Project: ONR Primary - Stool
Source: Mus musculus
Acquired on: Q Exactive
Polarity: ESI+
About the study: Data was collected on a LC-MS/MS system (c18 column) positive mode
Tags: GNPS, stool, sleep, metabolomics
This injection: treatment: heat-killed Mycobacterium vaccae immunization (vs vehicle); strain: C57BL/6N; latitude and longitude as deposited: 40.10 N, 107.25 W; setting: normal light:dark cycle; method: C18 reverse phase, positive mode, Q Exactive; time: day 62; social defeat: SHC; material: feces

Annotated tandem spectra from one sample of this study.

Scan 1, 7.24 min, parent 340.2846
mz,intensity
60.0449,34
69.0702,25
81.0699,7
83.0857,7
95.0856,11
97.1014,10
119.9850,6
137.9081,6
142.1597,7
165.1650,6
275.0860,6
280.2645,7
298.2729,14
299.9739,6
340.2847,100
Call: Composition C20H38NO3+; not identified further. Confidence 1.00.
Peak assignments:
60.0449 C2H6NO+
69.0702 C5H9+
81.0699 C6H9+
83.0857 C6H11+
95.0856 C7H11+
97.1014 C7H13+
142.1597 C9H20N+ (C11H18O3 lost)
165.1650 C12H21+ (C8H17NO3 lost)
280.2645 C18H34NO+ (C2H4O2 lost)
340.2847 C20H38NO3+ precursor

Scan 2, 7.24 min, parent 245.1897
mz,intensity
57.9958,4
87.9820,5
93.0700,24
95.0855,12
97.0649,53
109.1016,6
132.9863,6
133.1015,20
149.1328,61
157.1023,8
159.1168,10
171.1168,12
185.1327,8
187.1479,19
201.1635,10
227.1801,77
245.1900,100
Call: Composition C17H25O+; not identified further. Confidence 1.00.
Peak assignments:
93.0700 C7H9+ (C10H16O lost)
95.0855 C7H11+ (C10H14O lost)
97.0649 C6H9O+ (C11H16 lost)
109.1016 C8H13+ (C9H12O lost)
133.1015 C10H13+ (C7H12O lost)
149.1328 C11H17+ (C6H8O lost)
157.1023 C12H13+ (C5H12O lost)
159.1168 C12H15+ (C5H10O lost)
171.1168 C13H15+ (C4H10O lost)
185.1327 C14H17+ (C3H8O lost)
187.1479 C14H19+ (C3H6O lost)
201.1635 C15H21+ (C2H4O lost)
227.1801 C17H23+ (H2O lost)
245.1900 C17H25O+ precursor

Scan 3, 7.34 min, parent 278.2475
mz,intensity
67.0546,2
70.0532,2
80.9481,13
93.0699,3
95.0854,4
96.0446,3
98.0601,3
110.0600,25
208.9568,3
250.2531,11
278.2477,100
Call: Composition C18H32NO+; not identified further. Confidence 0.99.
Peak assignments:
67.0546 C5H7+
93.0699 C7H9+ (C11H23NO lost)
95.0854 C7H11+ (C11H21NO lost)
96.0446 C5H6NO+ (C13H26 lost)
98.0601 C5H8NO+ (C13H24 lost)
110.0600 C6H8NO+ (C12H24 lost)
250.2531 C17H32N+ (CO lost)
278.2477 C18H32NO+ precursor
Chance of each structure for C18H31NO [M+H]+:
5-tridecyl-1H-pyrrole-2-carbaldehyde, CCCCCCCCCCCCCc1ccc(C=O)[nH]1, p=0.22
something else, p=0.78

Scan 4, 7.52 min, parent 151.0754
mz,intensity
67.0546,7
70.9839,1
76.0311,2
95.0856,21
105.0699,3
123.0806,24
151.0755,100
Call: Composition C9H11O2+; not identified further. Confidence 1.00.
Peak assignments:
67.0546 C5H7+ (C4H4O2 lost)
95.0856 C7H11+ (C2O2 lost)
105.0699 C8H9+ (CH2O2 lost)
123.0806 C8H11O+ (CO lost)
151.0755 C9H11O2+ precursor

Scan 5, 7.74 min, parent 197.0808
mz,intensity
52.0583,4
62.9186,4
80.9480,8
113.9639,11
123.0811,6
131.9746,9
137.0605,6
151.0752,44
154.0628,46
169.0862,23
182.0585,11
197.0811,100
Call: Ion C10H13O4+, likely [M+H]+ of C10H12O4; structure open. Confidence 0.98.
Peak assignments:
123.0811 C8H11O+ (C2H2O3 lost)
137.0605 C8H9O2+ (C2H4O2 lost)
151.0752 C9H11O2+ (CH2O2 lost)
154.0628 C8H10O3+•
169.0862 C9H13O3+ (CO lost)
182.0585 C9H10O4+•
197.0811 C10H13O4+ precursor
Chance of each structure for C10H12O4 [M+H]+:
4,5-dimethoxy-3,6-dimethylcyclohexa-3,5-diene-1,2-dione, COC1=C(C)C(=O)C(=O)C(C)=C1OC, p=0.06
Aurantiogliocladin, COC1=C(OC)C(=O)C(C)=C(C)C1=O, p=0.06
something else, p=0.88

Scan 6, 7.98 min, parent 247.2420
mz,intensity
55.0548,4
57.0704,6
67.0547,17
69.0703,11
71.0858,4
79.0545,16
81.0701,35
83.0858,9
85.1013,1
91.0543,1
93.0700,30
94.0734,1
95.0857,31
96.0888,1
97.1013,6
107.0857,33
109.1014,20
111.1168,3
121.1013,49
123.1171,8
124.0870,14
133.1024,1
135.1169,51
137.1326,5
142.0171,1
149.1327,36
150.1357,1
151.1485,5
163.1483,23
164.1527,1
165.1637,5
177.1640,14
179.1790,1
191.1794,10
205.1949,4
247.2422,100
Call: Composition C18H31+; not identified further. Confidence 1.00.
Peak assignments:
55.0548 C4H7+ (C14H24 lost)
57.0704 C4H9+ (C14H22 lost)
67.0547 C5H7+ (C13H24 lost)
69.0703 C5H9+ (C13H22 lost)
71.0858 C5H11+ (C13H20 lost)
79.0545 C6H7+ (C12H24 lost)
81.0701 C6H9+ (C12H22 lost)
83.0858 C6H11+ (C12H20 lost)
93.0700 C7H9+ (C11H22 lost)
95.0857 C7H11+ (C11H20 lost)
97.1013 C7H13+ (C11H18 lost)
107.0857 C8H11+ (C10H20 lost)
109.1014 C8H13+ (C10H18 lost)
111.1168 C8H15+ (C10H16 lost)
121.1013 C9H13+ (C9H18 lost)
123.1171 C9H15+ (C9H16 lost)
135.1169 C10H15+ (C8H16 lost)
137.1326 C10H17+ (C8H14 lost)
149.1327 C11H17+ (C7H14 lost)
151.1485 C11H19+ (C7H12 lost)
163.1483 C12H19+ (C6H12 lost)
165.1637 C12H21+ (C6H10 lost)
177.1640 C13H21+ (C5H10 lost)
191.1794 C14H23+ (C4H8 lost)
205.1949 C15H25+ (C3H6 lost)
247.2422 C18H31+ precursor

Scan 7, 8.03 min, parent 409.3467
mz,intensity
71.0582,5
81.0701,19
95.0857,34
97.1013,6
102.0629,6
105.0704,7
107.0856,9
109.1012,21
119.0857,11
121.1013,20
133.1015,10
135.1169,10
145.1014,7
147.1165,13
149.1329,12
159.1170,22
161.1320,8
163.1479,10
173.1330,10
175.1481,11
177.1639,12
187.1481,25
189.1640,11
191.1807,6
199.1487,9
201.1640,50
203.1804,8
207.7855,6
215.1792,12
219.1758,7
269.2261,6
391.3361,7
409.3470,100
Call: Composition C29H45O+; not identified further. Confidence 1.00.
Peak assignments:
81.0701 C6H9+
95.0857 C7H11+
97.1013 C7H13+
105.0704 C8H9+
107.0856 C8H11+
109.1012 C8H13+
119.0857 C9H11+
121.1013 C9H13+
133.1015 C10H13+
135.1169 C10H15+
145.1014 C11H13+
147.1165 C11H15+
149.1329 C11H17+
159.1170 C12H15+
161.1320 C12H17+
163.1479 C12H19+
173.1330 C13H17+
175.1481 C13H19+
177.1639 C13H21+
187.1481 C14H19+
189.1640 C14H21+
191.1807 C14H23+
199.1487 C15H19+
201.1640 C15H21+
203.1804 C15H23+
215.1792 C16H23+ (C13H22O lost)
269.2261 C20H29+ (C9H16O lost)
391.3361 C29H43+ (H2O lost)
409.3470 C29H45O+ precursor

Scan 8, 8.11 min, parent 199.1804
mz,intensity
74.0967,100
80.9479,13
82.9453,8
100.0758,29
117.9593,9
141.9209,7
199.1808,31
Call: Ion C11H23N2O+, likely [M+H]+ of C11H22N2O; structure open. Likely class: Organic carbonic acids and derivatives. Confidence 0.98.
Peak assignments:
74.0967 C4H12N+ (C7H11NO lost)
100.0758 C5H10NO+ (C6H13N lost)
199.1808 C11H23N2O+ precursor
Chance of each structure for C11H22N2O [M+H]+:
3-cyclohexyl-1,1-diethylurea, CCN(CC)C(=O)NC1CCCCC1, p=0.27
something else, p=0.73

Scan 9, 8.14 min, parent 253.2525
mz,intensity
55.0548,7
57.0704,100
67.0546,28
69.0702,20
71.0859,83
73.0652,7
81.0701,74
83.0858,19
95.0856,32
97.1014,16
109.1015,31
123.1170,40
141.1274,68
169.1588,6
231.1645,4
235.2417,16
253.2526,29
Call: Composition C17H33O+; not identified further. Likely class: Fatty Acyls. Confidence 1.00.
Peak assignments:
55.0548 C4H7+ (C13H26O lost)
57.0704 C4H9+ (C13H24O lost)
67.0546 C5H7+ (C12H26O lost)
69.0702 C5H9+ (C12H24O lost)
71.0859 C5H11+ (C12H22O lost)
73.0652 C4H9O+ (C13H24 lost)
81.0701 C6H9+ (C11H24O lost)
83.0858 C6H11+ (C11H22O lost)
95.0856 C7H11+ (C10H22O lost)
97.1014 C7H13+ (C10H20O lost)
109.1015 C8H13+ (C9H20O lost)
123.1170 C9H15+ (C8H18O lost)
141.1274 C9H17O+ (C8H16 lost)
169.1588 C11H21O+ (C6H12 lost)
235.2417 C17H31+ (H2O lost)
253.2526 C17H33O+ precursor

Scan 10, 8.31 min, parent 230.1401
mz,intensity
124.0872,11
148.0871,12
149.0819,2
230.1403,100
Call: Composition C12H16N5+; not identified further. Confidence 0.98.
Peak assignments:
124.0872 C6H10N3+ (C6H6N2 lost)
148.0871 C8H10N3+ (C4H6N2 lost)
149.0819 C7H9N4+ (C5H7N lost)
230.1403 C12H16N5+ precursor

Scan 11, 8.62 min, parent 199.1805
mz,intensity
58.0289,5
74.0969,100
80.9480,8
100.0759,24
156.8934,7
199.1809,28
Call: Ion C11H23N2O+, likely [M+H]+ of C11H22N2O; structure open. Likely class: Organic carbonic acids and derivatives. Confidence 0.94.
Peak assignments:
58.0289 C2H4NO+ (C9H19N lost)
74.0969 C4H12N+ (C7H11NO lost)
100.0759 C5H10NO+ (C6H13N lost)
199.1809 C11H23N2O+ precursor
Chance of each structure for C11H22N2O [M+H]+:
3-cyclohexyl-1,1-diethylurea, CCN(CC)C(=O)NC1CCCCC1, p=0.42
3-cyclohexyl-1-methyl-1-propylurea, CCCN(C)C(=O)NC1CCCCC1, p=0.04
something else, p=0.54

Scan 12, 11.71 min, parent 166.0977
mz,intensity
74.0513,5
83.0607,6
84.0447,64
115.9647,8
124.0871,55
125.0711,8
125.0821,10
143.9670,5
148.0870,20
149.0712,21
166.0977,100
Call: Composition C8H12N3O+; not identified further. Confidence 1.00.
Peak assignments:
83.0607 C4H7N2+ (C4H5NO lost)
84.0447 C4H6NO+ (C4H6N2 lost)
124.0871 C6H10N3+ (C2H2O lost)
125.0711 C6H9N2O+ (C2H3N lost)
148.0870 C8H10N3+ (H2O lost)
149.0712 C8H9N2O+ (NH3 lost)
166.0977 C8H12N3O+ precursor

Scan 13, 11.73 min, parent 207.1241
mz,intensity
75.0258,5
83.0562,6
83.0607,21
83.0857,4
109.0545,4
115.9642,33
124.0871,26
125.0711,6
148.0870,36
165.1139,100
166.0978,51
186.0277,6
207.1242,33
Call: Composition C10H15N4O+; not identified further. Confidence 0.95.
Peak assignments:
83.0607 C4H7N2+ (C6H8N2O lost)
124.0871 C6H10N3+ (C4H5NO lost)
125.0711 C6H9N2O+ (C4H6N2 lost)
148.0870 C8H10N3+ (C2H5NO lost)
165.1139 C8H13N4+ (C2H2O lost)
166.0978 C8H12N3O+ (C2H3N lost)
207.1242 C10H15N4O+ precursor

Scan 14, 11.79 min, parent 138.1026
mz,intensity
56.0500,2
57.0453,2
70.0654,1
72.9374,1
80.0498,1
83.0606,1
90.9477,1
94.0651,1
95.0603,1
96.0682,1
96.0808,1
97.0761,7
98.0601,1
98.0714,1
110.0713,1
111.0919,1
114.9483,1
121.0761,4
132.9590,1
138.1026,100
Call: Composition C7H12N3+; not identified further. Confidence 1.00.
Peak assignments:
56.0500 C3H6N+ (C4H6N2 lost)
57.0453 C2H5N2+ (C5H7N lost)
70.0654 C4H8N+ (C3H4N2 lost)
80.0498 C5H6N+ (C2H6N2 lost)
83.0606 C4H7N2+ (C3H5N lost)
94.0651 C6H8N+ (CH4N2 lost)
95.0603 C5H7N2+ (C2H5N lost)
96.0808 C6H10N+ (CH2N2 lost)
97.0761 C5H9N2+ (C2H3N lost)
98.0714 C4H8N3+ (C3H4 lost)
110.0713 C5H8N3+ (C2H4 lost)
111.0919 C6H11N2+ (HCN lost)
121.0761 C7H9N2+ (NH3 lost)
138.1026 C7H12N3+ precursor

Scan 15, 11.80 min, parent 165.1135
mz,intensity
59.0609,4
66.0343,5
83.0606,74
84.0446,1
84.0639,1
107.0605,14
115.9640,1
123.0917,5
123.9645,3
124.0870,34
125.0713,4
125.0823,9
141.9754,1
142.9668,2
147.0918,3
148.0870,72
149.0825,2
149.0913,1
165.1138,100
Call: Composition C8H13N4+; not identified further. Confidence 1.00.
Peak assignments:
59.0609 C2H7N2+ (C6H6N2 lost)
66.0343 C4H4N+ (C4H9N3 lost)
83.0606 C4H7N2+ (C4H6N2 lost)
107.0605 C6H7N2+ (C2H6N2 lost)
123.0917 C7H11N2+ (CH2N2 lost)
124.0870 C6H10N3+ (C2H3N lost)
125.0823 C5H9N4+ (C3H4 lost)
148.0870 C8H10N3+ (NH3 lost)
165.1138 C8H13N4+ precursor

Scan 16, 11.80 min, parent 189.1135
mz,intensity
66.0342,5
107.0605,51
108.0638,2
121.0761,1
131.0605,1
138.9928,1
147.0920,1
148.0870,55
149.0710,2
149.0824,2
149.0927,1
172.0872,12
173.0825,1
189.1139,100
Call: Composition C10H13N4+; not identified further. Confidence 0.99.
Peak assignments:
66.0342 C4H4N+ (C6H9N3 lost)
107.0605 C6H7N2+ (C4H6N2 lost)
148.0870 C8H10N3+ (C2H3N lost)
172.0872 C10H10N3+ (NH3 lost)
189.1139 C10H13N4+ precursor

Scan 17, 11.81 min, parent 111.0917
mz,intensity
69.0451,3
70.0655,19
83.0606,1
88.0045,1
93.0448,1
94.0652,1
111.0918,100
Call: Composition C6H11N2+; not identified further. Confidence 1.00.
Peak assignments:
69.0451 C3H5N2+ (C3H6 lost)
70.0655 C4H8N+ (C2H3N lost)
83.0606 C4H7N2+ (C2H4 lost)
111.0918 C6H11N2+ precursor

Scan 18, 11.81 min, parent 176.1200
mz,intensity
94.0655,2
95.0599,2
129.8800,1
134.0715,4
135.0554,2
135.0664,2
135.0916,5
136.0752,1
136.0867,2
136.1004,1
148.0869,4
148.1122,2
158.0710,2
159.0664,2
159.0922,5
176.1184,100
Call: Composition C10H14N3+; not identified further. Confidence 0.91.
Peak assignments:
94.0655 C6H8N+ (C4H6N2 lost)
95.0599 C5H7N2+ (C5H7N lost)
134.0715 C7H8N3+ (C3H6 lost)
135.0916 C8H11N2+ (C2H3N lost)
136.0867 C7H10N3+ (C3H4 lost)
136.1004 C8H12N2+•
148.0869 C8H10N3+ (C2H4 lost)
159.0922 C10H11N2+ (NH3 lost)
176.1184 C10H14N3+ precursor

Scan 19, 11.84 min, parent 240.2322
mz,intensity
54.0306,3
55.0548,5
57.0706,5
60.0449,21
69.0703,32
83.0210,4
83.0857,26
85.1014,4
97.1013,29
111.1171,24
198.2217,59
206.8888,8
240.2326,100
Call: Composition C15H30NO+; not identified further. Confidence 1.00.
Peak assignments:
55.0548 C4H7+ (C11H23NO lost)
57.0706 C4H9+ (C11H21NO lost)
60.0449 C2H6NO+ (C13H24 lost)
69.0703 C5H9+ (C10H21NO lost)
83.0857 C6H11+ (C9H19NO lost)
85.1014 C6H13+ (C9H17NO lost)
97.1013 C7H13+ (C8H17NO lost)
111.1171 C8H15+ (C7H15NO lost)
198.2217 C13H28N+ (C2H2O lost)
240.2326 C15H30NO+ precursor

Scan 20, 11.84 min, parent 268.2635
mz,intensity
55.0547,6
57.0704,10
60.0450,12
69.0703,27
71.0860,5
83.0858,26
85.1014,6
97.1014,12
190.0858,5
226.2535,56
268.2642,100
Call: Composition C17H34NO+; not identified further. Confidence 1.00.
Peak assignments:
55.0547 C4H7+
57.0704 C4H9+
60.0450 C2H6NO+
69.0703 C5H9+ (C12H25NO lost)
71.0860 C5H11+ (C12H23NO lost)
83.0858 C6H11+ (C11H23NO lost)
85.1014 C6H13+ (C11H21NO lost)
97.1014 C7H13+ (C10H21NO lost)
226.2535 C15H32N+ (C2H2O lost)
268.2642 C17H34NO+ precursor

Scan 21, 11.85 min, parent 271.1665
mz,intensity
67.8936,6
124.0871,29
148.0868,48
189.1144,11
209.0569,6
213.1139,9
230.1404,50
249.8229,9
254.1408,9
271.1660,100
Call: Tentative composition C14H19N6+. Confidence 0.58.
Peak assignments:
124.0871 C6H10N3+ (C8H9N3 lost)
148.0868 C8H10N3+ (C6H9N3 lost)
189.1144 C10H13N4+ (C4H6N2 lost)
213.1139 C12H13N4+ (C2H6N2 lost)
230.1404 C12H16N5+ (C2H3N lost)
254.1408 C14H16N5+ (NH3 lost)
271.1660 C14H19N6+ precursor
